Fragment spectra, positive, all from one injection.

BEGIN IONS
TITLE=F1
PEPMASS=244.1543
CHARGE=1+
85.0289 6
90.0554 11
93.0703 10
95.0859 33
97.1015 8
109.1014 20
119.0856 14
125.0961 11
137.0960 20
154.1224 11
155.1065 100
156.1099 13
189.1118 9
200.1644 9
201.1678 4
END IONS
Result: Ion formula C12H22NO4+; adduct and structure open. RT = 3.2 min.
Peaks: m/z 85.0289 C4H5O2+ (C8H17NO2 lost); m/z 90.0554 C3H8NO2+ (C9H14O2 lost); m/z 93.0703 C7H9+ (C5H13NO4 lost); m/z 95.0859 C7H11+ (C5H11NO4 lost); m/z 97.1015 C7H13+ (C5H9NO4 lost); m/z 109.1014 C8H13+ (C4H9NO4 lost); m/z 119.0856 C9H11+ (C3H11NO4 lost); m/z 125.0961 C8H13O+ (C4H9NO3 lost); m/z 137.0960 C9H13O+ (C3H9NO3 lost); m/z 154.1224 C9H16NO+ (C3H6O3 lost); m/z 155.1065 C9H15O2+ (C3H7NO2 lost); m/z 189.1118 C9H17O4+ (C3H5N lost); m/z 200.1644 C11H22NO2+ (CO2 lost)

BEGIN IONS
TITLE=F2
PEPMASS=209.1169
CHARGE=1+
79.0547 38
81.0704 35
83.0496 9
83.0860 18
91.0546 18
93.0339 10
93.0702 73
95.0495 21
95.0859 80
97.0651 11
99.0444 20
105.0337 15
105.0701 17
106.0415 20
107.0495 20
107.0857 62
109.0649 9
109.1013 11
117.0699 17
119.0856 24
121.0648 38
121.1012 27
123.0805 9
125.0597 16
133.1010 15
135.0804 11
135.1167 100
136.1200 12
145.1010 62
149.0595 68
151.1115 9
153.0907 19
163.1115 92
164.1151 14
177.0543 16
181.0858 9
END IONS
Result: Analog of Dihydroactinidiolide (CC1(C)CCCC2(C)OC(=O)C=C12); mass difference +27.9949, +CO. Likely C12H16O3, observed as [M+H]+. Treat the relationship as a lead only. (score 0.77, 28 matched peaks). RT = 3.4 min.
Peaks: m/z 79.0547 C6H7+ (C6H10O3 lost); m/z 81.0704 C6H9+ (C6H8O3 lost); m/z 83.0496 C5H7O+ (C7H10O2 lost); m/z 91.0546 C7H7+ (C5H10O3 lost); m/z 93.0702 C7H9+ (C5H8O3 lost); m/z 95.0495 C6H7O+ (C6H10O2 lost); m/z 95.0859 C7H11+ (C5H6O3 lost); m/z 97.0651 C6H9O+ (C6H8O2 lost); m/z 105.0337 C7H5O+ (C5H12O2 lost); m/z 105.0701 C8H9+ (C4H8O3 lost); m/z 107.0495 C7H7O+ (C5H10O2 lost); m/z 107.0857 C8H11+ (C4H6O3 lost); m/z 109.0649 C7H9O+ (C5H8O2 lost); m/z 109.1013 C8H13+ (C4H4O3 lost); m/z 117.0699 C9H9+ (C3H8O3 lost); m/z 119.0856 C9H11+ (C3H6O3 lost); m/z 121.0648 C8H9O+ (C4H8O2 lost); m/z 121.1012 C9H13+ (C3H4O3 lost); m/z 125.0597 C7H9O2+ (C5H8O lost); m/z 135.0804 C9H11O+ (C3H6O2 lost); m/z 135.1167 C10H15+ (C2H2O3 lost); m/z 145.1010 C11H13+ (CH2O2 + H2O lost); m/z 149.0595 C9H9O2+ (C3H8O lost); m/z 163.1115 C11H15O+ (CH2O2 lost)

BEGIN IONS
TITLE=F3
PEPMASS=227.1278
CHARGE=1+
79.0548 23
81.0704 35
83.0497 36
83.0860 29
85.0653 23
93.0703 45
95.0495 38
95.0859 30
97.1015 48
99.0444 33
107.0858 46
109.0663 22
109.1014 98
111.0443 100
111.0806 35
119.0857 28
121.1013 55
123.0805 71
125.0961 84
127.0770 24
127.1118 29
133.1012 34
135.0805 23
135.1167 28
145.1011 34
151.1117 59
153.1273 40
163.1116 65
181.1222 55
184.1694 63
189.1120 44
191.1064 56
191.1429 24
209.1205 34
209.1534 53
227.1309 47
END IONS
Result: Ion formula C12H19O4+; adduct and structure open. RT = 3.1 min.
Peaks: m/z 79.0548 C6H7+ (C6H12O4 lost); m/z 81.0704 C6H9+ (C6H10O4 lost); m/z 83.0497 C5H7O+ (C7H12O3 lost); m/z 83.0860 C6H11+ (C6H8O4 lost); m/z 85.0653 C5H9O+ (C7H10O3 lost); m/z 93.0703 C7H9+ (C5H10O4 lost); m/z 95.0495 C6H7O+ (C6H12O3 lost); m/z 95.0859 C7H11+ (C5H8O4 lost); m/z 97.1015 C7H13+ (C5H6O4 lost); m/z 99.0444 C5H7O2+ (C7H12O2 lost); m/z 107.0858 C8H11+ (C4H8O4 lost); m/z 109.1014 C8H13+ (C4H6O4 lost); m/z 111.0443 C6H7O2+ (C6H12O2 lost); m/z 111.0806 C7H11O+ (C5H8O3 lost); m/z 119.0857 C9H11+ (C3H8O4 lost); m/z 121.1013 C9H13+ (C3H6O4 lost); m/z 125.0961 C8H13O+ (C4H6O3 lost); m/z 127.1118 C8H15O+ (C4H4O3 lost); m/z 133.1012 C10H13+ (C2H6O4 lost); m/z 135.0805 C9H11O+ (C3H8O3 lost); m/z 135.1167 C10H15+ (C2H4O4 lost); m/z 145.1011 C11H13+ (CH6O4 lost); m/z 151.1117 C10H15O+ (C2H4O3 lost); m/z 153.1273 C10H17O+ (C2H2O3 lost); m/z 163.1116 C11H15O+ (CH2O2 + H2O lost); m/z 181.1222 C11H17O2+ (CH2O2 lost); m/z 189.1120 C9H17O4+ (C3H2 lost); m/z 191.1064 C12H15O2+ (2 H2O lost)

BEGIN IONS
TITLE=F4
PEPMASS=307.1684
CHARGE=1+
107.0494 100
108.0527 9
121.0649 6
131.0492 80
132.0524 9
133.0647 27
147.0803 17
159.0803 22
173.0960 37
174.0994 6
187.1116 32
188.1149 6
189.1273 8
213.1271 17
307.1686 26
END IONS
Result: Ion formula C21H23O2+; adduct and structure open. RT = 3.3 min.
Peaks: m/z 107.0494 C7H7O+; m/z 121.0649 C8H9O+ (C13H14O lost); m/z 131.0492 C9H7O+ (C12H16O lost); m/z 133.0647 C9H9O+ (C12H14O lost); m/z 147.0803 C10H11O+ (C11H12O lost); m/z 159.0803 C11H11O+ (C10H12O lost); m/z 173.0960 C12H13O+ (C9H10O lost); m/z 187.1116 C13H15O+ (C8H8O lost); m/z 189.1273 C13H17O+ (C8H6O lost); m/z 213.1271 C15H17O+ (C6H6O lost); m/z 307.1686 C21H23O2+ (precursor)

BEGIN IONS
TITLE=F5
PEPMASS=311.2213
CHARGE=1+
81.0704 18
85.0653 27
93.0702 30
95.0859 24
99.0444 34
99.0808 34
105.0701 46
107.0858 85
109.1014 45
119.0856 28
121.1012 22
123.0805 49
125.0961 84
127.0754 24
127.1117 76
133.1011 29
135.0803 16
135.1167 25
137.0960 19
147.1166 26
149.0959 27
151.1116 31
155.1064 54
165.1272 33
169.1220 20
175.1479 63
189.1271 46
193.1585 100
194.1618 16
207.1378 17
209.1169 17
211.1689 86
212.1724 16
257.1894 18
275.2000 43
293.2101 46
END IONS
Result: Ion formula C18H31O4+; adduct and structure open. RT = 3.4 min.
Peaks: m/z 81.0704 C6H9+; m/z 85.0653 C5H9O+; m/z 93.0702 C7H9+; m/z 95.0859 C7H11+; m/z 99.0444 C5H7O2+; m/z 99.0808 C6H11O+; m/z 105.0701 C8H9+; m/z 107.0858 C8H11+; m/z 109.1014 C8H13+; m/z 119.0856 C9H11+ (C9H20O4 lost); m/z 121.1012 C9H13+ (C9H18O4 lost); m/z 125.0961 C8H13O+ (C10H18O3 lost); m/z 127.0754 C7H11O2+ (C11H20O2 lost); m/z 127.1117 C8H15O+ (C10H16O3 lost); m/z 133.1011 C10H13+ (C8H18O4 lost); m/z 135.0803 C9H11O+ (C9H20O3 lost); m/z 135.1167 C10H15+ (C8H16O4 lost); m/z 137.0960 C9H13O+ (C9H18O3 lost); m/z 147.1166 C11H15+ (C7H16O4 lost); m/z 149.0959 C10H13O+ (C8H18O3 lost); m/z 151.1116 C10H15O+ (C8H16O3 lost); m/z 155.1064 C9H15O2+ (C9H16O2 lost); m/z 165.1272 C11H17O+ (C7H14O3 lost); m/z 169.1220 C10H17O2+ (C8H14O2 lost); m/z 175.1479 C13H19+ (C5H12O4 lost); m/z 193.1585 C13H21O+ (C5H10O3 lost); m/z 207.1378 C13H19O2+ (C5H12O2 lost); m/z 209.1169 C12H17O3+ (C6H14O lost); m/z 211.1689 C13H23O2+ (C5H8O2 lost); m/z 257.1894 C18H25O+ (3 H2O lost); m/z 275.2000 C18H27O2+ (2 H2O lost); m/z 293.2101 C18H29O3+ (H2O lost)

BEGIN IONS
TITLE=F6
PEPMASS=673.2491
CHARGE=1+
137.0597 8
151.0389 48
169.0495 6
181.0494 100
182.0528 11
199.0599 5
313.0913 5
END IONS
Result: Ion formula C34H41O14+; adduct and structure open. RT = 3.2 min.
Peaks: m/z 137.0597 C8H9O2+; m/z 151.0389 C8H7O3+; m/z 169.0495 C8H9O4+; m/z 181.0494 C9H9O4+; m/z 199.0599 C9H11O5+; m/z 313.0913 C14H17O8+

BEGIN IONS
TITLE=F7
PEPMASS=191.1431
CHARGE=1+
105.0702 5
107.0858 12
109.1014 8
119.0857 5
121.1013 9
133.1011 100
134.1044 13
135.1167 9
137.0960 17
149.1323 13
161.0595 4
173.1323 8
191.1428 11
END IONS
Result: Ion formula C13H19O+; adduct and structure open. RT = 3.2 min.
Peaks: m/z 105.0702 C8H9+ (C5H10O lost); m/z 107.0858 C8H11+ (C5H8O lost); m/z 109.1014 C8H13+ (C5H6O lost); m/z 119.0857 C9H11+ (C4H8O lost); m/z 121.1013 C9H13+ (C4H6O lost); m/z 133.1011 C10H13+ (C3H6O lost); m/z 135.1167 C10H15+ (C3H4O lost); m/z 137.0960 C9H13O+ (C4H6 lost); m/z 149.1323 C11H17+ (C2H2O lost); m/z 173.1323 C13H17+ (H2O lost); m/z 191.1428 C13H19O+ (precursor)

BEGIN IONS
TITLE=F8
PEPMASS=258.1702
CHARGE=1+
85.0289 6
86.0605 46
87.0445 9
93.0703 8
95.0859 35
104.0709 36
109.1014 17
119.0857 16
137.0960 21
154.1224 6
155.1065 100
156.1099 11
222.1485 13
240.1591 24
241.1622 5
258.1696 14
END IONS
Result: Likely formula C13H23NO4 ([M+H]+, ion C13H24NO4+). RT = 3.1 min.
Peaks: m/z 85.0289 C4H5O2+ (C9H19NO2 lost); m/z 86.0605 C4H8NO+ (C9H16O3 lost); m/z 87.0445 C4H7O2+ (C9H17NO2 lost); m/z 93.0703 C7H9+ (C6H15NO4 lost); m/z 95.0859 C7H11+ (C6H13NO4 lost); m/z 104.0709 C4H10NO2+ (C9H14O2 lost); m/z 109.1014 C8H13+ (C5H11NO4 lost); m/z 119.0857 C9H11+ (C4H13NO4 lost); m/z 137.0960 C9H13O+ (C4H11NO3 lost); m/z 154.1224 C9H16NO+ (C4H8O3 lost); m/z 155.1065 C9H15O2+ (C4H9NO2 lost); m/z 222.1485 C13H20NO2+ (2 H2O lost); m/z 240.1591 C13H22NO3+ (H2O lost); m/z 258.1696 C13H24NO4+ (precursor)

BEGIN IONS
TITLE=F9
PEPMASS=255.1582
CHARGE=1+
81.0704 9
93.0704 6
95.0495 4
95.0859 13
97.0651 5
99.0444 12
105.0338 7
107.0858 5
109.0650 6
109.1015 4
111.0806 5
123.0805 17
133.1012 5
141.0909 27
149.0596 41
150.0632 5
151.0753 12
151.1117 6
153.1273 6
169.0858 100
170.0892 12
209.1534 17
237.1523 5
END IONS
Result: Likely formula C14H22O4 ([M+H]+, ion C14H23O4+). RT = 3.1 min.
Peaks: m/z 81.0704 C6H9+ (C8H14O4 lost); m/z 93.0704 C7H9+ (C7H14O4 lost); m/z 95.0495 C6H7O+ (C8H16O3 lost); m/z 95.0859 C7H11+ (C7H12O4 lost); m/z 97.0651 C6H9O+ (C8H14O3 lost); m/z 99.0444 C5H7O2+ (C9H16O2 lost); m/z 105.0338 C7H5O+ (C7H18O3 lost); m/z 107.0858 C8H11+ (C6H12O4 lost); m/z 109.0650 C7H9O+ (C7H14O3 lost); m/z 109.1015 C8H13+ (C6H10O4 lost); m/z 111.0806 C7H11O+ (C7H12O3 lost); m/z 133.1012 C10H13+ (C4H10O4 lost); m/z 141.0909 C8H13O2+ (C6H10O2 lost); m/z 151.0753 C9H11O2+ (C5H12O2 lost); m/z 151.1117 C10H15O+ (C4H8O3 lost); m/z 153.1273 C10H17O+ (C4H6O3 lost); m/z 169.0858 C9H13O3+ (C5H10O lost); m/z 209.1534 C13H21O2+ (CH2O2 lost)

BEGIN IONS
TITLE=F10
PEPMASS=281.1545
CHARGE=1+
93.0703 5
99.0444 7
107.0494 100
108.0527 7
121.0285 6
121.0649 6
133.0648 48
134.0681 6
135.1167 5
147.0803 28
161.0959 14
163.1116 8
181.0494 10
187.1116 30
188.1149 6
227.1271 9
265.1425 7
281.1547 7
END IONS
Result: Ion formula C19H21O2+; adduct and structure open. RT = 3.2 min.
Peaks: m/z 93.0703 C7H9+ (C12H12O2 lost); m/z 99.0444 C5H7O2+ (C14H14 lost); m/z 107.0494 C7H7O+ (C12H14O lost); m/z 121.0285 C7H5O2+ (C12H16 lost); m/z 121.0649 C8H9O+ (C11H12O lost); m/z 133.0648 C9H9O+ (C10H12O lost); m/z 135.1167 C10H15+ (C9H6O2 lost); m/z 147.0803 C10H11O+ (C9H10O lost); m/z 161.0959 C11H13O+ (C8H8O lost); m/z 163.1116 C11H15O+ (C8H6O lost); m/z 187.1116 C13H15O+ (C6H6O lost); m/z 281.1547 C19H21O2+ (precursor)

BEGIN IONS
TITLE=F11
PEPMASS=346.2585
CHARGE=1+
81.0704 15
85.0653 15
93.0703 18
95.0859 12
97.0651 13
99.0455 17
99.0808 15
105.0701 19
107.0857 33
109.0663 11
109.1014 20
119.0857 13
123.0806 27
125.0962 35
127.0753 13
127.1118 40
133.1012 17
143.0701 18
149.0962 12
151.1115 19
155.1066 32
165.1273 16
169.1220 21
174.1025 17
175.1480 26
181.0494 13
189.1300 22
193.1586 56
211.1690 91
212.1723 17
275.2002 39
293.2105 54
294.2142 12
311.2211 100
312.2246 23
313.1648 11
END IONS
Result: Likely formula C18H32O5 ([M+NH4]+, ion C18H36NO5+). RT = 3.4 min.
Peaks: m/z 81.0704 C6H9+; m/z 85.0653 C5H9O+; m/z 93.0703 C7H9+; m/z 95.0859 C7H11+; m/z 97.0651 C6H9O+; m/z 99.0808 C6H11O+; m/z 105.0701 C8H9+; m/z 107.0857 C8H11+; m/z 109.1014 C8H13+; m/z 119.0857 C9H11+; m/z 125.0962 C8H13O+; m/z 127.0753 C7H11O2+; m/z 127.1118 C8H15O+; m/z 133.1012 C10H13+; m/z 143.0701 C7H11O3+; m/z 149.0962 C10H13O+ (C8H23NO4 lost); m/z 151.1115 C10H15O+ (C8H21NO4 lost); m/z 155.1066 C9H15O2+ (C9H21NO3 lost); m/z 165.1273 C11H17O+ (C7H19NO4 lost); m/z 169.1220 C10H17O2+ (C8H19NO3 lost); m/z 175.1480 C13H19+ (C5H17NO5 lost); m/z 211.1690 C13H23O2+ (C5H13NO3 lost); m/z 275.2002 C18H27O2+ (H9NO3 lost); m/z 293.2105 C18H29O3+ (2 H2O + NH3 lost); m/z 311.2211 C18H31O4+ (H2O + NH3 lost)

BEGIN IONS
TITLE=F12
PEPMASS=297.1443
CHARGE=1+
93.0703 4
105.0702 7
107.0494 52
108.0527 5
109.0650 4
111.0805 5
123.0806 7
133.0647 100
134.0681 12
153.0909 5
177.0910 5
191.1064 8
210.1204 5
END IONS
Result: Best formula C14H20N2O5 as [M+H]+; not identified further. RT = 3.4 min.
Peaks: m/z 93.0703 C7H9+; m/z 105.0702 C8H9+ (C6H12N2O5 lost); m/z 107.0494 C7H7O+ (C7H14N2O4 lost); m/z 109.0650 C7H9O+ (C7H12N2O4 lost); m/z 111.0805 C7H11O+ (C7H10N2O4 lost); m/z 133.0647 C9H9O+ (C5H12N2O4 lost); m/z 153.0909 C9H13O2+ (C5H8N2O3 lost); m/z 177.0910 C11H13O2+ (C3H8N2O3 lost); m/z 191.1064 C12H15O2+ (C2H6N2O3 lost)

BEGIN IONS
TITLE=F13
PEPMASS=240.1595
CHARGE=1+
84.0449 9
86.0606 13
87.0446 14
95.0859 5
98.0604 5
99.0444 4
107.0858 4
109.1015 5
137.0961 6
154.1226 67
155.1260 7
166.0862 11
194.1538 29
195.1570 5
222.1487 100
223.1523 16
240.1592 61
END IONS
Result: Ion formula C13H22NO3+; adduct and structure open. RT = 3.1 min.
Peaks: m/z 84.0449 C4H6NO+ (C9H16O2 lost); m/z 86.0606 C4H8NO+ (C9H14O2 lost); m/z 87.0446 C4H7O2+ (C9H15NO lost); m/z 95.0859 C7H11+ (C6H11NO3 lost); m/z 98.0604 C5H8NO+ (C8H14O2 lost); m/z 99.0444 C5H7O2+ (C8H15NO lost); m/z 107.0858 C8H11+ (C5H11NO3 lost); m/z 109.1015 C8H13+ (C5H9NO3 lost); m/z 137.0961 C9H13O+ (C4H9NO2 lost); m/z 154.1226 C9H16NO+ (C4H6O2 lost); m/z 166.0862 C9H12NO2+ (C4H10O lost); m/z 194.1538 C12H20NO+ (CH2O2 lost); m/z 222.1487 C13H20NO2+ (H2O lost); m/z 240.1592 C13H22NO3+ (precursor)

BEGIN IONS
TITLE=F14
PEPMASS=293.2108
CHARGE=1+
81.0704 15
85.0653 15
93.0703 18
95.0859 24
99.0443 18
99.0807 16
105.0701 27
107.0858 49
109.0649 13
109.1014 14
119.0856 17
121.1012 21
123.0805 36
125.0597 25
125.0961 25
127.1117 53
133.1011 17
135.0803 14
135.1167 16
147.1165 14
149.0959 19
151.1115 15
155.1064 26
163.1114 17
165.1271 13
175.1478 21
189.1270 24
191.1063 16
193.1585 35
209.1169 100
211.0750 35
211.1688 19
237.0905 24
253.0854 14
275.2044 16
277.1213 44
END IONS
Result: Ion formula C18H29O3+; adduct and structure open. RT = 3.4 min.
Peaks: m/z 81.0704 C6H9+; m/z 85.0653 C5H9O+; m/z 93.0703 C7H9+; m/z 95.0859 C7H11+ (C11H18O3 lost); m/z 99.0443 C5H7O2+ (C13H22O lost); m/z 99.0807 C6H11O+ (C12H18O2 lost); m/z 105.0701 C8H9+ (C10H20O3 lost); m/z 107.0858 C8H11+ (C10H18O3 lost); m/z 109.0649 C7H9O+ (C11H20O2 lost); m/z 109.1014 C8H13+ (C10H16O3 lost); m/z 119.0856 C9H11+ (C9H18O3 lost); m/z 121.1012 C9H13+ (C9H16O3 lost); m/z 125.0597 C7H9O2+ (C11H20O lost); m/z 125.0961 C8H13O+ (C10H16O2 lost); m/z 127.1117 C8H15O+ (C10H14O2 lost); m/z 133.1011 C10H13+ (C8H16O3 lost); m/z 135.0803 C9H11O+ (C9H18O2 lost); m/z 135.1167 C10H15+ (C8H14O3 lost); m/z 147.1165 C11H15+ (C7H14O3 lost); m/z 149.0959 C10H13O+ (C8H16O2 lost); m/z 151.1115 C10H15O+ (C8H14O2 lost); m/z 155.1064 C9H15O2+ (C9H14O lost); m/z 163.1114 C11H15O+ (C7H14O2 lost); m/z 165.1271 C11H17O+ (C7H12O2 lost); m/z 175.1478 C13H19+ (C5H10O3 lost); m/z 189.1270 C13H17O+ (C5H12O2 lost); m/z 191.1063 C12H15O2+ (C6H14O lost); m/z 193.1585 C13H21O+ (C5H8O2 lost); m/z 209.1169 C12H17O3+ (C6H12 lost); m/z 211.1688 C13H23O2+ (C5H6O lost)

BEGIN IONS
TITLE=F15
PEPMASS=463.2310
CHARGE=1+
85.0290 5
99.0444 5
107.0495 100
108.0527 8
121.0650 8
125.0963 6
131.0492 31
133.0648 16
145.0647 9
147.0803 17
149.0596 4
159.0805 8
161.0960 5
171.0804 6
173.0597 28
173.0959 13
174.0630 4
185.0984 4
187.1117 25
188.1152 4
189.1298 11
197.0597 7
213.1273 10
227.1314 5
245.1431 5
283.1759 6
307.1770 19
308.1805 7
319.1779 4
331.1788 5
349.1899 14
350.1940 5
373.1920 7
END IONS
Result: [M+H]+ of C25H34O8. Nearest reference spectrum 2-[1,7-bis(4-hydroxyphenyl)heptan-3-yloxy]-6-(hydroxymethyl)oxane-3,4,5-triol, OCC1OC(OC(CCCCc2ccc(O)cc2)CCc2ccc(O)cc2)C(O)C(O)C1O; the fit is partial, so an isomer is as likely. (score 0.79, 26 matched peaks). RT = 3.3 min.
Peaks: m/z 85.0290 C4H5O2+; m/z 107.0495 C7H7O+; m/z 121.0650 C8H9O+; m/z 131.0492 C9H7O+; m/z 133.0648 C9H9O+; m/z 145.0647 C10H9O+; m/z 147.0803 C10H11O+; m/z 149.0596 C9H9O2+; m/z 159.0805 C11H11O+; m/z 161.0960 C11H13O+; m/z 171.0804 C12H11O+; m/z 173.0597 C11H9O2+; m/z 173.0959 C12H13O+; m/z 187.1117 C13H15O+; m/z 197.0597 C13H9O2+; m/z 213.1273 C15H17O+

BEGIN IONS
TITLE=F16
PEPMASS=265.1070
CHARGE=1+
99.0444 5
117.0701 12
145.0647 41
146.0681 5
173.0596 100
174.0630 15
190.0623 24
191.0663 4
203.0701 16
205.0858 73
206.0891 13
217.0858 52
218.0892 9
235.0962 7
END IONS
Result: Ion formula C14H17O5+; adduct and structure open. RT = 3.3 min.
Peaks: m/z 99.0444 C5H7O2+ (C9H10O3 lost); m/z 117.0701 C9H9+ (C5H8O5 lost); m/z 145.0647 C10H9O+ (C4H8O4 lost); m/z 173.0596 C11H9O2+ (C3H8O3 lost); m/z 190.0623 C11H10O3+•; m/z 203.0701 C12H11O3+ (C2H6O2 lost); m/z 205.0858 C12H13O3+ (C2H4O2 lost); m/z 217.0858 C13H13O3+ (CH4O2 lost); m/z 235.0962 C13H15O4+ (CH2O lost)

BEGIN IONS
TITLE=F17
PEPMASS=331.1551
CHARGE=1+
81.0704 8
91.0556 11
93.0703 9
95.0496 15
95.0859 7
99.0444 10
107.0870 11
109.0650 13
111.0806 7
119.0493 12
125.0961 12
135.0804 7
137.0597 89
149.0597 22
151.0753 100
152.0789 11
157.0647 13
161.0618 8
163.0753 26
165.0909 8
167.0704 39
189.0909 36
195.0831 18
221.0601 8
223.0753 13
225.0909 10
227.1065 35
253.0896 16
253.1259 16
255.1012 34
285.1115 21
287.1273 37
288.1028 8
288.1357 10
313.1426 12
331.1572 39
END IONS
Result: Likely formula C19H22O5 ([M+H]+, ion C19H23O5+). RT = 3.1 min.
Peaks: m/z 81.0704 C6H9+; m/z 93.0703 C7H9+; m/z 95.0496 C6H7O+; m/z 95.0859 C7H11+; m/z 99.0444 C5H7O2+; m/z 109.0650 C7H9O+; m/z 111.0806 C7H11O+; m/z 119.0493 C8H7O+; m/z 125.0961 C8H13O+; m/z 135.0804 C9H11O+ (C10H12O4 lost); m/z 137.0597 C8H9O2+ (C11H14O3 lost); m/z 149.0597 C9H9O2+ (C10H14O3 lost); m/z 151.0753 C9H11O2+ (C10H12O3 lost); m/z 157.0647 C11H9O+ (C8H14O4 lost); m/z 163.0753 C10H11O2+ (C9H12O3 lost); m/z 165.0909 C10H13O2+ (C9H10O3 lost); m/z 167.0704 C9H11O3+ (C10H12O2 lost); m/z 189.0909 C12H13O2+ (C7H10O3 lost); m/z 225.0909 C15H13O2+ (C4H10O3 lost); m/z 227.1065 C15H15O2+ (C4H8O3 lost); m/z 255.1012 C16H15O3+ (C3H8O2 lost); m/z 285.1115 C17H17O4+ (C2H6O lost); m/z 287.1273 C17H19O4+ (C2H4O lost); m/z 288.1357 C17H20O4+•; m/z 313.1426 C19H21O4+ (H2O lost); m/z 331.1572 C19H23O5+ (precursor)

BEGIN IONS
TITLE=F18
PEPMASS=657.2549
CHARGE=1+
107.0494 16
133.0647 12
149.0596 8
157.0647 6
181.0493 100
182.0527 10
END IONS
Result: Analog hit: a known compound | O=C(CCc1ccc(O)cc1)CC(CCc1ccc(O)cc1)OC1OC(COC(=O)C=Cc2ccc(O)cc2)C(O)C(O)C1O | [M+H]+ | delta +34.0055 | +H2O2. That gives C34H40O13 ([M+H]+). Likely change: two hydroxyls across a double bond. The scaffold is a hypothesis. RT = 3.4 min.
Peaks: m/z 107.0494 C7H7O+; m/z 133.0647 C9H9O+; m/z 149.0596 C9H9O2+; m/z 157.0647 C11H9O+; m/z 181.0493 C9H9O4+

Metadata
Organism or sample type: Homo sapiens
Mass spectrometer: Q Exactive
Material: skin swab
Study: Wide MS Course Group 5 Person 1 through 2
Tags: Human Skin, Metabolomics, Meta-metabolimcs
